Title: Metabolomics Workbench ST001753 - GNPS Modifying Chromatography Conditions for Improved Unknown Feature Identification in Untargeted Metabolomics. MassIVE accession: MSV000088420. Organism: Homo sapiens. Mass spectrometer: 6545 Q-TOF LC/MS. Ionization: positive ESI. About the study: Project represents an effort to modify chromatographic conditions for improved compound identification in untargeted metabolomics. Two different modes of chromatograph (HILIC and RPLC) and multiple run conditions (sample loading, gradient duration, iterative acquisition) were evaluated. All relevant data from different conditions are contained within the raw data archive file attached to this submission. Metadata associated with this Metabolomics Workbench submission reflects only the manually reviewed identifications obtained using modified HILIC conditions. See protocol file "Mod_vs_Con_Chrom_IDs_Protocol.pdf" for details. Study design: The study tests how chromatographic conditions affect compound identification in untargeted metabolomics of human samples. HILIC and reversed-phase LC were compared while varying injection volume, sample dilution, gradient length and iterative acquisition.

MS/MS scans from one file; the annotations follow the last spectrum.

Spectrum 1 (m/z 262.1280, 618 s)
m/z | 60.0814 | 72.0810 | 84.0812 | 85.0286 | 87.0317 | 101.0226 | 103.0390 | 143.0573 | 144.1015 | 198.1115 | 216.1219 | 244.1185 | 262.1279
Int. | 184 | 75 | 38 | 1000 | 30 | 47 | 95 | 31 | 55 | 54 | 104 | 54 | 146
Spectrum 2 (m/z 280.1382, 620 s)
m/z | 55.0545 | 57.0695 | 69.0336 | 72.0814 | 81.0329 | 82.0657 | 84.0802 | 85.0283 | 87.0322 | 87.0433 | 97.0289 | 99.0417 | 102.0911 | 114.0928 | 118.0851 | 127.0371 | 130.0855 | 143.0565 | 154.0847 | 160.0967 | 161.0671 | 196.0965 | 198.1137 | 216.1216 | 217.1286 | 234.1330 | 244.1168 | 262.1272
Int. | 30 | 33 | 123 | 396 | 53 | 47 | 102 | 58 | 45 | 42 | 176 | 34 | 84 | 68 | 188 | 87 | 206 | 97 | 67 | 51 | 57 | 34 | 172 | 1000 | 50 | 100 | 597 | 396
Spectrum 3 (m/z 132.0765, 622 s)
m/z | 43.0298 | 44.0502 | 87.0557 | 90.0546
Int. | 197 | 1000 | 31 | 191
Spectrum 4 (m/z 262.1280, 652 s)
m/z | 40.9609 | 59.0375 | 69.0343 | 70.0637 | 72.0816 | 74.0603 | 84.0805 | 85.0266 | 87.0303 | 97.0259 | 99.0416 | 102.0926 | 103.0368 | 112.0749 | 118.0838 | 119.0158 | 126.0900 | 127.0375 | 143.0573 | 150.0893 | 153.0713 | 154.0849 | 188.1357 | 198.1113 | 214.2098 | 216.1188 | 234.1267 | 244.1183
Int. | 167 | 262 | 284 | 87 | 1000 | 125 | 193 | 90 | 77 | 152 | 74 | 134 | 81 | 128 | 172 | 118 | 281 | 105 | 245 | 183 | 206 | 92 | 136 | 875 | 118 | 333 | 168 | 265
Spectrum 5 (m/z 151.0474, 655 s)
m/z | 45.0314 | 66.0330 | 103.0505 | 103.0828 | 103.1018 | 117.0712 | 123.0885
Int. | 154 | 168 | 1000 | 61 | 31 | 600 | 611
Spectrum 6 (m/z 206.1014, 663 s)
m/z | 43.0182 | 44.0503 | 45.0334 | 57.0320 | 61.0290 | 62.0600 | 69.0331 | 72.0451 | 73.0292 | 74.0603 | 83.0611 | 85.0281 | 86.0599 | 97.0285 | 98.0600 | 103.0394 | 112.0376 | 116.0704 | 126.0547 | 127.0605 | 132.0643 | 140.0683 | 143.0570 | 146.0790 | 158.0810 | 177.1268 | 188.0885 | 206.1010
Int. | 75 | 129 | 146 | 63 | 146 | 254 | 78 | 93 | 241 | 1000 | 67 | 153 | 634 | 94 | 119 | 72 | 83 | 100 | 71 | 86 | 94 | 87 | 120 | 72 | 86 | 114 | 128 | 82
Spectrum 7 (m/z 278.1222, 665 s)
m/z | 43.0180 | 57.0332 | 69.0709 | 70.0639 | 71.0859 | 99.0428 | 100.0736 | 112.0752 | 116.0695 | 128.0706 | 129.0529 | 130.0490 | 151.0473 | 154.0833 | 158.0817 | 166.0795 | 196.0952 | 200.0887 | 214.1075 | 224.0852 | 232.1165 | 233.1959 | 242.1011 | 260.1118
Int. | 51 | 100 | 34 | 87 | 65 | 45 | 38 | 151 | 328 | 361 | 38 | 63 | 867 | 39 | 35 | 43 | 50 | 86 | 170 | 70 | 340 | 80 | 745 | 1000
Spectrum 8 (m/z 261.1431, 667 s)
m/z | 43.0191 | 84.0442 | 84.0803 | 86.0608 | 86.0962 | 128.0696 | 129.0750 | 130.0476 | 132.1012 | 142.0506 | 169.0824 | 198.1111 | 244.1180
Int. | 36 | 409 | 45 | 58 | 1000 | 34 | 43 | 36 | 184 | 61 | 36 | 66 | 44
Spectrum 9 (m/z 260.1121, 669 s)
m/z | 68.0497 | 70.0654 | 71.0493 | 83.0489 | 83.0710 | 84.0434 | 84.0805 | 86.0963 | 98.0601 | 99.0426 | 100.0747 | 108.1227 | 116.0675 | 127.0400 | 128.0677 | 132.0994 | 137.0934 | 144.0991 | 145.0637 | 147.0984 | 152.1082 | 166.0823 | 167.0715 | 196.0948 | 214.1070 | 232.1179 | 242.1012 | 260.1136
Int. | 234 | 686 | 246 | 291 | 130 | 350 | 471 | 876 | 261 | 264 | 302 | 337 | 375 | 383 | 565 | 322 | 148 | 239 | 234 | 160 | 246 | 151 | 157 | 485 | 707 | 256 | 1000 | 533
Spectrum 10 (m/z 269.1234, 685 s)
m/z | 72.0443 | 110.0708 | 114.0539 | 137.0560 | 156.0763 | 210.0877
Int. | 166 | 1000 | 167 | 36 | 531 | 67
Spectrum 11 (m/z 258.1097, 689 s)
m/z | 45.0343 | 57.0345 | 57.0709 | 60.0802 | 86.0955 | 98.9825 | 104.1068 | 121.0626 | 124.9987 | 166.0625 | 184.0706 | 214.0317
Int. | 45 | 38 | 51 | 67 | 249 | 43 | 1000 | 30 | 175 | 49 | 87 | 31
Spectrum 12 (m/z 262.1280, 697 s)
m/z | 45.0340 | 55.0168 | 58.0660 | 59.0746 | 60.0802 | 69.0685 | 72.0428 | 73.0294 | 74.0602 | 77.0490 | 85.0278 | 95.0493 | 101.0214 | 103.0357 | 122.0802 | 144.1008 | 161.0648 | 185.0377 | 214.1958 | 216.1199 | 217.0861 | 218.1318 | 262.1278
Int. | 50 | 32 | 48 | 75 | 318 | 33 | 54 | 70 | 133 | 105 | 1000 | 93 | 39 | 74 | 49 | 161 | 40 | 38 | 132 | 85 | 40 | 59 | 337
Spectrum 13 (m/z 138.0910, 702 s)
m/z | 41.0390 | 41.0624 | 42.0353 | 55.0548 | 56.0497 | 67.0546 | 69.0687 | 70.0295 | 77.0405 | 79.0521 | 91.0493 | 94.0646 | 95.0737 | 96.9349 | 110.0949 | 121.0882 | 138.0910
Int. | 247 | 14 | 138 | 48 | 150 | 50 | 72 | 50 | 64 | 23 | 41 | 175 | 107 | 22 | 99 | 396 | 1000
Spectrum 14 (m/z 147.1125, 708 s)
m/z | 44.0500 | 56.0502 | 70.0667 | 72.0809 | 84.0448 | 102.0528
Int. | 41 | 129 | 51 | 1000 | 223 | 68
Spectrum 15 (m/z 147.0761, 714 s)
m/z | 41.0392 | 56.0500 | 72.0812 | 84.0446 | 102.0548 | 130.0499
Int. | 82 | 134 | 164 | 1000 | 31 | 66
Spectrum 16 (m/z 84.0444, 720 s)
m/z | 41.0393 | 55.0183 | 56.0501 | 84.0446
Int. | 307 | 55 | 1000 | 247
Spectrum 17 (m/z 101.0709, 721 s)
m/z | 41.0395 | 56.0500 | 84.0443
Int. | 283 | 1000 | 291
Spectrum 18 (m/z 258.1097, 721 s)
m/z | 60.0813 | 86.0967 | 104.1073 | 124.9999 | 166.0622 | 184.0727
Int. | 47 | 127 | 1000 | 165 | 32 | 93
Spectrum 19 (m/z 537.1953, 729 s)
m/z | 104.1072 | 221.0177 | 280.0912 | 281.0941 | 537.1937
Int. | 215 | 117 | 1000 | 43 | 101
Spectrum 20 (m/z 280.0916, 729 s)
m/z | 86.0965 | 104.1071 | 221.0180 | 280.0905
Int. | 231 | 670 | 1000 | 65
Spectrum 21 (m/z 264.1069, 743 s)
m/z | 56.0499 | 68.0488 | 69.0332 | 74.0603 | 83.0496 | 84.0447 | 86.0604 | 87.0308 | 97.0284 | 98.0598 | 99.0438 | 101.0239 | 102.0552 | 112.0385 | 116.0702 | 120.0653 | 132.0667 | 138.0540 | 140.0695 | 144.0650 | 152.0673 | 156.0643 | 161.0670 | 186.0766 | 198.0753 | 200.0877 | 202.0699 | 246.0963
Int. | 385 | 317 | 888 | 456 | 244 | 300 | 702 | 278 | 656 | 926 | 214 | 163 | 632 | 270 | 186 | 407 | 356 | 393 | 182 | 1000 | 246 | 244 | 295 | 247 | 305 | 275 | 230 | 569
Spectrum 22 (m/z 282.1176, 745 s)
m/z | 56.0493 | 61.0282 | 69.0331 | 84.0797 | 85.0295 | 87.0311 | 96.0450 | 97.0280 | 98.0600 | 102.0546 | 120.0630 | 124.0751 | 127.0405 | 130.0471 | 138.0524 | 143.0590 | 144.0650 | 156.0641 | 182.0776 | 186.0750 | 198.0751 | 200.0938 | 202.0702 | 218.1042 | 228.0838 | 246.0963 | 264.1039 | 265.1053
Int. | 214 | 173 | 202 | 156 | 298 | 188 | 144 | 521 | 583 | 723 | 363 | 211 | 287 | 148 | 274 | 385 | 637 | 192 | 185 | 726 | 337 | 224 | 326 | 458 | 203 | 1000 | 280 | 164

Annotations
1 (262.1280): Main product ions: 216.1219 C10H18NO4+, 103.0390 C4H7O3+, 85.0286 C4H5O2+, 60.0814 C3H10N+. acylcarnitine; CAR 4:1;O2; C11H19NO6; [M+H]+. May be an in-source fragment of 2.
2 (280.1382): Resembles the [M+H]+ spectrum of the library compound (CC(C)(C)C(N)C(=O)OCC(=O)C(O)C(O)C(O)CO, m/z 294.1547); the precursor differs by -CH2. Ion C11H22NO7+, neutral C11H21NO7. Reads as one CH2 fewer (demethylated form or lower homolog). The formula is firmer than the structure.
3 (132.0765): C4H9N3O2, seen as [M+H]+; assigned to Creatine, CN(CC(=O)O)C(=N)N. Likely class: Carboxylic acids and derivatives.
Structure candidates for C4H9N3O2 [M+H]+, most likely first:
Creatine, CN(CC(=O)O)C(=N)N: 0.91
none of these: 0.09
4 (262.1280): The ion is C11H20NO6+. Likely class: Carboxylic acids and derivatives.
Structure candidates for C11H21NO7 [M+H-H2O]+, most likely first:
N-(1-Deoxy-1-fructosyl)valine, CC(C)C(NCC1(O)OC(CO)C(O)C1O)C(=O)O: 0.14
CC(C)C(NCC(=O)C(O)C(O)C(O)CO)C(=O)O: 0.10
N-(1-deoxy-fructopyranos-1-yl)-valine betaine, CC(C)C(NCC1(O)OCC(O)C(O)C1O)C(=O)O: 0.04
none of these: 0.72
5 (151.0474): No annotation.
6 (206.1014): The ion is C8H16NO5+.
7 (278.1222): Ion C11H20NO7+, likely [M+H]+ of C11H19NO7; structure open. Likely class: Carboxylic acids and derivatives.
Structure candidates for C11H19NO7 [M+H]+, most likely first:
N-(1-Deoxy-1-fructosyl)proline, O=C(O)C1CCCN1CC1(O)OC(CO)C(O)C1O: 0.26
O=C(O)C1CCCN1CC1(O)OCC(O)C(O)C1O: 0.16
O=C(OCC1OC(O)C(O)C(O)C1O)C1CCCN1: 0.04
O=CC(O)C(O)C(O)C(O)CN1CCCC1C(=O)O (in silico): 0.04
none of these: 0.50
8 (261.1431): Formula C11H20N2O5, ion [M+H]+. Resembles gamma-Glutamylleucine (CC(C)CC(NC(=O)CCC(N)C(=O)O)C(=O)O) but not peak for peak; possibly an isomer. Belongs to Carboxylic acids and derivatives.
9 (260.1121): Ion C11H18NO6+, likely [M+H]+ of C11H17NO6; structure open. Likely class: Carboxylic acids and derivatives.
10 (269.1234): Diagnostic: 110.0708 histidine immonium. N-Acetyl-L-carnosine, C11H16N4O4, [M+H]+, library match (level 2). SMILES c1nc[nH]c1CC(NC(=O)CCNC(C)=O)C(=O)O. Belongs to Peptidomimetics.
11 (258.1097): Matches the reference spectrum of Glycero-3-phosphocholine. Formula C8H20NO6P, ion [M+H]+, structure C[N+](C)(C)CCOP(=O)([O-])OCC(O)CO. Belongs to Lipids and lipid-like molecules / Glycerophospholipids.
12 (262.1280): Level 3: CAR 4:1;O2 | C11H19NO6 | [M+H]+.
13 (138.0910): Main product ions: 94.0646 C6H8N+, 56.0497 C3H6N+, 41.0390 C3H5+. The ion is C8H12NO+.
Structure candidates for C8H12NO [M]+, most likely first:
1-hydroxy-3,4,5-trimethylpyridin-1-ium, Cc1c[n+](O)cc(C)c1C: 0.20
1-hydroxy-2,3,6-trimethylpyridin-1-ium, Cc1ccc(C)[n+](O)c1C: 0.13
1-hydroxy-2,4,6-trimethylpyridin-1-ium, Cc1cc(C)[n+](O)c(C)c1: 0.12
1-hydroxy-2,3,4-trimethylpyridin-1-ium, Cc1cc[n+](O)c(C)c1C: 0.10
1,2,6-trimethylpyridin-1-ium-3-ol, Cc1ccc(O)c(C)[n+]1C: 0.07
none of these: 0.38
14 (147.1125): The ion is C6H15N2O2+. Likely class: Carboxylic acids and derivatives.
15 (147.0761): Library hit: Glutamine; C5H10N2O3; [M+H]+; C(=N)(O)CCC(N)C(=O)O. Class: Carboxylic acids and derivatives.
16 (84.0444): The ion is C4H6NO+.
17 (101.0709): Fragments: 84.0443 C4H6NO+, 56.0500 C3H6N+, 41.0395 C3H5+. The ion is C4H9N2O+.
18 (258.1097): C8H20NO6P, seen as [M+H]+. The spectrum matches Glycero-3-phosphocholine, C[N+](C)(C)CCOP(=O)([O-])OCC(O)CO (MSI level 2). Compound class: Lipids and lipid-like molecules > Glycerophospholipids.
19 (537.1953): The ion is C16H40N2NaO12P2+. Likely class: Glycerophospholipids.
20 (280.0916): C8H20NO6P, seen as [M+Na]+; assigned to Glycero-3-phosphocholine, C[N+](C)(C)CCOP(=O)([O-])OCC(O)CO. Likely class: Glycerophospholipids.
Structure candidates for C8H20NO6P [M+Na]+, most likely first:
Glycero-3-phosphocholine, C[N+](C)(C)CCOP(=O)([O-])OCC(O)CO: 0.98
none of these: 0.02
21 (264.1069): The ion is C10H18NO7+.
22 (282.1176): Ion C10H20NO8+, likely [M+H]+ of C10H19NO8; structure open.
Structure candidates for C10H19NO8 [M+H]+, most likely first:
CC(O)C(NCC1(O)OCC(O)C(O)C1O)C(=O)O: 0.09
CC(O)C(NCC(=O)C(O)C(O)C(O)CO)C(=O)O: 0.06
CC(O)C(NC(C=O)C(O)C(O)C(O)CO)C(=O)O (in silico): 0.06
N-(1-Deoxy-1-fructosyl)threonine, CC(O)C(NCC1(O)OC(CO)C(O)C1O)C(=O)O: 0.04
none of these: 0.75
